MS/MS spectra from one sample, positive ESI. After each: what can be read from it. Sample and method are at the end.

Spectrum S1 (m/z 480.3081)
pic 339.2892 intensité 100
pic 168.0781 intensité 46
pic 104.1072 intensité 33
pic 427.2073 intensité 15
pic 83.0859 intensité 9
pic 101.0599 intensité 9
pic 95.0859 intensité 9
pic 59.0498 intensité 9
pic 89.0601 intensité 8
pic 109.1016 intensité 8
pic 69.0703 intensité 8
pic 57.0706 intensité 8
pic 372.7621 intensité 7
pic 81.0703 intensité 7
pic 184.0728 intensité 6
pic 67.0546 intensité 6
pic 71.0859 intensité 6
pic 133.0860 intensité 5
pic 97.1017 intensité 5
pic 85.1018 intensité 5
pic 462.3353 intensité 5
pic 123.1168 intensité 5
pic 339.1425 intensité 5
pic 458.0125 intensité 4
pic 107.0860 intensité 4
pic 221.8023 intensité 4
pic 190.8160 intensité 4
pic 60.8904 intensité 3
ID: Composition C23H47NO7P+; not identified further. Likely class: Glycerophospholipids. Estimated probability 1.00. Eluted at 26.6 min.
Fragment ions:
  339.2892 = C21H39O3+
  184.0728 = C5H15NO4P+
  168.0781 = C5H15NO3P+
  133.0860 = C6H13O3+
  123.1168 = C9H15+
  109.1016 = C8H13+
  104.1072 = C5H14NO+
  101.0599 = C5H9O2+
  97.1017 = C7H13+
  95.0859 = C7H11+
  89.0601 = C4H9O2+
  85.1018 = C6H13+
  83.0859 = C6H11+
  81.0703 = C6H9+
  71.0859 = C5H11+
  69.0703 = C5H9+
  67.0546 = C5H7+
  59.0498 = C3H7O+
  57.0706 = C4H9+

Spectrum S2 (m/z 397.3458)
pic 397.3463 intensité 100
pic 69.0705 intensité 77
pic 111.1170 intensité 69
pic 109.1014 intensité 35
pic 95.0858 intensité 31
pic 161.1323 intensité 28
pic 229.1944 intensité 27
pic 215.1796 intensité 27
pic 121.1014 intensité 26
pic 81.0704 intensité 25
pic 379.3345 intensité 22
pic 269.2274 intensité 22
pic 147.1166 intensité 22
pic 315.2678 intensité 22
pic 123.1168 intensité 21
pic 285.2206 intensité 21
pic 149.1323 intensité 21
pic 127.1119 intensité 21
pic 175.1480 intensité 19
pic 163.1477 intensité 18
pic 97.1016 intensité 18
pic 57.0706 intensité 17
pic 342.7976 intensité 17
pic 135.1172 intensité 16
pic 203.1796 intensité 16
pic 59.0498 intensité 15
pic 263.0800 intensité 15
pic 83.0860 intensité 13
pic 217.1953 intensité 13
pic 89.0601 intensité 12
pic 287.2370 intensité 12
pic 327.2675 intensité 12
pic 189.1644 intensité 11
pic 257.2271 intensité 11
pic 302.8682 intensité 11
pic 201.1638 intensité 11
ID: Composition C28H45O+; not identified further. Likely class: Steroids and steroid derivatives. Estimated probability 1.00. Eluted at 26.0 min.
Fragment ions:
  397.3463 = precursor
  287.2370 = C20H31O+
  269.2274 = C20H29+
  257.2271 = C19H29+
  217.1953 = C16H25+
  215.1796 = C16H23+
  203.1796 = C15H23+
  201.1638 = C15H21+
  189.1644 = C14H21+
  175.1480 = C13H19+
  163.1477 = C12H19+
  161.1323 = C12H17+
  149.1323 = C11H17+
  147.1166 = C11H15+
  135.1172 = C10H15+
  127.1119 = C8H15O+
  123.1168 = C9H15+
  121.1014 = C9H13+
  111.1170 = C8H15+
  109.1014 = C8H13+
  97.1016 = C7H13+
  95.0858 = C7H11+
  83.0860 = C6H11+
  81.0704 = C6H9+
  69.0705 = C5H9+
  59.0498 = C3H7O+
  57.0706 = C4H9+

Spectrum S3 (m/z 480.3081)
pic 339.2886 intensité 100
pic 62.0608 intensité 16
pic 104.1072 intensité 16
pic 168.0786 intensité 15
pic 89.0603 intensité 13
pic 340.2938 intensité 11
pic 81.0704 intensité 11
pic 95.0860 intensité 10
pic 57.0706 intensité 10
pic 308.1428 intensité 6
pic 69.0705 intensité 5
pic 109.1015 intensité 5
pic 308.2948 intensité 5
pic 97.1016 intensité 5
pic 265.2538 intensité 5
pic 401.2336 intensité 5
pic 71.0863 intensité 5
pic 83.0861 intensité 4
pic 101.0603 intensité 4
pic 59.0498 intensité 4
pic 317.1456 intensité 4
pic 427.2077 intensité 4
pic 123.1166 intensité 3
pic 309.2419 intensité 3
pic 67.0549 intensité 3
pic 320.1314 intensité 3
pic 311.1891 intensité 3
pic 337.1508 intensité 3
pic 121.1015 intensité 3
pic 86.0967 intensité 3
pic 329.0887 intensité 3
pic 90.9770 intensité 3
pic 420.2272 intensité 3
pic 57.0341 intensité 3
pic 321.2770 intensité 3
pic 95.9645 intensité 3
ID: LPE 18:1, C23H46NO7P, [M+H]+; lysophosphatidylethanolamine by its class-specific fragments. Eluted at 27.2 min.
Fragment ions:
  308.2948 = C20H38NO+
  265.2538 = C18H33O+
  168.0786 = C5H15NO3P+
  109.1015 = C8H13+
  97.1016 = C7H13+
  95.0860 = C7H11+
  89.0603 = C4H9O2+
  83.0861 = C6H11+
  81.0704 = C6H9+
  71.0863 = C5H11+
  69.0705 = C5H9+
  62.0608 = C2H8NO+
  57.0706 = C4H9+

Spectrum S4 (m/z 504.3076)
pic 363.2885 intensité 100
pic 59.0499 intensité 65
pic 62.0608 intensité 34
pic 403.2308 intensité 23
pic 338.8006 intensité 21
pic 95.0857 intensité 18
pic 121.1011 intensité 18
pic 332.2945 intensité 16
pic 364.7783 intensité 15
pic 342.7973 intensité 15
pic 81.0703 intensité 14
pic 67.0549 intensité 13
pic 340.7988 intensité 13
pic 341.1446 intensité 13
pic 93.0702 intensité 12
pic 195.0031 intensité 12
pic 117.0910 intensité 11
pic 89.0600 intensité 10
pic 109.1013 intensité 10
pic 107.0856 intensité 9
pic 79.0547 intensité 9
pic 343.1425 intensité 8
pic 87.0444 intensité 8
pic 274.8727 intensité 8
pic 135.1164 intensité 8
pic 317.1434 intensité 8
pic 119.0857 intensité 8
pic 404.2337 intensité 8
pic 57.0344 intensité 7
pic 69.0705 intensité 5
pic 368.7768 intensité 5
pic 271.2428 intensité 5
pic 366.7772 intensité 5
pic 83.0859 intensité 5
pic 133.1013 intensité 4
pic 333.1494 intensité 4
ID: LPE 20:3, C25H46NO7P, [M+H]+; lysophosphatidylethanolamine by its class-specific fragments. The chain is known only by its carbons and double bonds. Eluted at 26.8 min.
Fragment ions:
  332.2945 = C22H38NO+
  271.2428 = C20H31+
  135.1164 = C10H15+
  133.1013 = C10H13+
  121.1011 = C9H13+
  119.0857 = C9H11+
  117.0910 = C6H13O2+
  109.1013 = C8H13+
  107.0856 = C8H11+
  95.0857 = C7H11+
  93.0702 = C7H9+
  87.0444 = C4H7O2+
  83.0859 = C6H11+
  81.0703 = C6H9+
  79.0547 = C6H7+
  69.0705 = C5H9+
  67.0549 = C5H7+
  62.0608 = C2H8NO+
  59.0499 = C3H7O+
  57.0344 = C3H5O+

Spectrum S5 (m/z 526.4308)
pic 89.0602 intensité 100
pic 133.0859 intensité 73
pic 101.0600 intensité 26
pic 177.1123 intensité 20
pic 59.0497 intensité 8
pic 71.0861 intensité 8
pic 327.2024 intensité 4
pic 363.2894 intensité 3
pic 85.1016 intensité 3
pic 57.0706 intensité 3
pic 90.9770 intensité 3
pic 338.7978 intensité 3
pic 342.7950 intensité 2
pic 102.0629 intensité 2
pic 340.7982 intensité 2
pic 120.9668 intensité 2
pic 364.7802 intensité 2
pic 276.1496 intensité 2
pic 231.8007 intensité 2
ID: Ion C27H60NO8+, likely [M+NH4]+ of C27H56O8; structure open. Likely class: Organooxygen compounds. Estimated probability 0.94. Eluted at 25.3 min.
Fragment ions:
  101.0600 = C5H9O2+
  71.0861 = C5H11+
  59.0497 = C3H7O+
Candidates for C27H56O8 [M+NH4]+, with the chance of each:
  0.19 CCCCCCCCCCCCCOCCOCCOCCOCCOCCOCCOCCO
  0.10 CCCCCCCCCCCC(C)OCCOCCOCCOCCOCCOCCOCCO (in silico)
  0.71 none of these

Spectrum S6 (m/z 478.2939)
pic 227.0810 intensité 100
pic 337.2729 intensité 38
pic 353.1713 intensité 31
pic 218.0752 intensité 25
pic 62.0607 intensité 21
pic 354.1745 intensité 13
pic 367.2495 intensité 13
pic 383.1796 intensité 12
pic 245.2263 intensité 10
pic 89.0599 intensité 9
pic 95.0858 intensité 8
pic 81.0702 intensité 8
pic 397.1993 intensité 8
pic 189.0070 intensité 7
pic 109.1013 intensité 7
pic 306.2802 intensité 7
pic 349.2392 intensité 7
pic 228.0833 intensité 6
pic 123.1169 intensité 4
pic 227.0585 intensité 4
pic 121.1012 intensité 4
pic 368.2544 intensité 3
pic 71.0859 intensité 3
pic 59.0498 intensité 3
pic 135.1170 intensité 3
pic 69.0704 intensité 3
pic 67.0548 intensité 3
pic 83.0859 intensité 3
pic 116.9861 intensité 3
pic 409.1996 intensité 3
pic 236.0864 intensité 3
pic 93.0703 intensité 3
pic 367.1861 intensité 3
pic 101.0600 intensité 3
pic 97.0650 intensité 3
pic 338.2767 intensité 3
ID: Fragments are those of a lysophosphatidylethanolamine. Mass fits LPE 18:2, C23H44NO7P, as [M+H]+. The chain is known only by its carbons and double bonds. Eluted at 25.2 min.
Fragment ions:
  349.2392 = C21H33O4+
  306.2802 = C20H36NO+
  245.2263 = C18H29+
  123.1169 = C9H15+
  109.1013 = C8H13+
  95.0858 = C7H11+
  89.0599 = C4H9O2+
  81.0702 = C6H9+
  62.0607 = C2H8NO+

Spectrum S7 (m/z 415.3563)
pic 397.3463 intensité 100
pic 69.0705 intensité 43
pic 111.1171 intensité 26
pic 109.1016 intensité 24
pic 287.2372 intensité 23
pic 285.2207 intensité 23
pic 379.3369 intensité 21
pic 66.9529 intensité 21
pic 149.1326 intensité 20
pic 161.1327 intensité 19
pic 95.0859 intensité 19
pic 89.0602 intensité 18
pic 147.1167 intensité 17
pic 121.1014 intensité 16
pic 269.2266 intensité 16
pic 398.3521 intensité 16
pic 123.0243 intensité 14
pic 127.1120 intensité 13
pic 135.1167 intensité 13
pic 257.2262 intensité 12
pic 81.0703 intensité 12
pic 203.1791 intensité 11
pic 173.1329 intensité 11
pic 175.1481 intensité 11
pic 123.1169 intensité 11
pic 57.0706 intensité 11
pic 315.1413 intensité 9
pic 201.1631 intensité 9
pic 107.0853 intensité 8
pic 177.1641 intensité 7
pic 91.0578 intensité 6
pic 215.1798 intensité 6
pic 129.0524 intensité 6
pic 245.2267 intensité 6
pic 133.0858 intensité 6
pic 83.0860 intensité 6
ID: Ion C28H47O2+, likely [M+H]+ of C28H46O2; structure open. Likely class: Steroids and steroid derivatives. Estimated probability 0.91. Eluted at 26.0 min.
Fragment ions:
  397.3463 = C28H45O+
  379.3369 = C28H43+
  287.2372 = C20H31O+
  269.2266 = C20H29+
  257.2262 = C19H29+
  245.2267 = C18H29+
  215.1798 = C16H23+
  203.1791 = C15H23+
  177.1641 = C13H21+
  175.1481 = C13H19+
  173.1329 = C13H17+
  161.1327 = C12H17+
  149.1326 = C11H17+
  147.1167 = C11H15+
  135.1167 = C10H15+
  127.1120 = C8H15O+
  123.1169 = C9H15+
  121.1014 = C9H13+
  111.1171 = C8H15+
  109.1016 = C8H13+
  107.0853 = C8H11+
  95.0859 = C7H11+
  83.0860 = C6H11+
  81.0703 = C6H9+
  69.0705 = C5H9+
  57.0706 = C4H9+
Candidates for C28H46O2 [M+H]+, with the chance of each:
  0.07 C=CC(C)(O)CCC(C)C1CCC2C3CC=C4CC(C)(O)CCC4(C)C3CCC12C
  0.04 CC(C)C(=O)CCC(C)C1CCC2C3CC=C4C(C)C(O)CCC4C3(C)CCC12C
  0.89 none of these

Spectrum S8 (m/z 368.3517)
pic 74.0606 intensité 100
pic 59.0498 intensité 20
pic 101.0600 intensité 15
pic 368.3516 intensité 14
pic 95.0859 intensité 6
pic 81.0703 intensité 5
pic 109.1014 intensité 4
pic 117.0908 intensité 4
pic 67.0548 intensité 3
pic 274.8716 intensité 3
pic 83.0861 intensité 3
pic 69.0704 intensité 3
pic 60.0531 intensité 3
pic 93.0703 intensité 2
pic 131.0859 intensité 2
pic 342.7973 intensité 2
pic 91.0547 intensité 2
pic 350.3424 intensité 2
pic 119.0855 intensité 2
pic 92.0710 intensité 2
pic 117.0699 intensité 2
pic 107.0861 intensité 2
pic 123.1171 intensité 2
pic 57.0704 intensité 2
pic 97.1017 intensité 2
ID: Ion C23H46NO2+, likely [M+H]+ of C23H45NO2; structure open. Estimated probability 0.81. Eluted at 26.1 min.
Fragment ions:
  368.3516 = precursor
  101.0600 = C5H9O2+
  95.0859 = C7H11+
  81.0703 = C6H9+
  74.0606 = C3H8NO+
  59.0498 = C3H7O+

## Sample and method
Species: Bathymodiolus brooksi
Instrument: Q Exactive
Preparation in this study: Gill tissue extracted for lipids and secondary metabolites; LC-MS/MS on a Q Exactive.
Material: gill tissue
Project: Bathymodiolus comp
